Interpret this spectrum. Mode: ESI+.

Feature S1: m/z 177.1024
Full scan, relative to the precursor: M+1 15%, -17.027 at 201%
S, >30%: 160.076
Ion formula C10H13N2O+; adduct and structure open. Estimated probability 0.95. Observed at 123 s. Collision energy 30.
Fragment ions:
- 160.076 = C10H10NO+ (NH3 lost)
Ranked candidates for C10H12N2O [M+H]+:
- CC1(C)NC(=O)c2ccccc2N1 (49%)
- 4-Hydroxytryptamine, NCCc1c[nH]c2cccc(O)c12 (4%)
- 6-Hydroxytryptamine, NCCc1c[nH]c2cc(O)ccc12 (3%)
- none of these (44%)

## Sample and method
Mass spectrometer: Thermo Q Exactive Orbitrap
Run type: pooled QC
Run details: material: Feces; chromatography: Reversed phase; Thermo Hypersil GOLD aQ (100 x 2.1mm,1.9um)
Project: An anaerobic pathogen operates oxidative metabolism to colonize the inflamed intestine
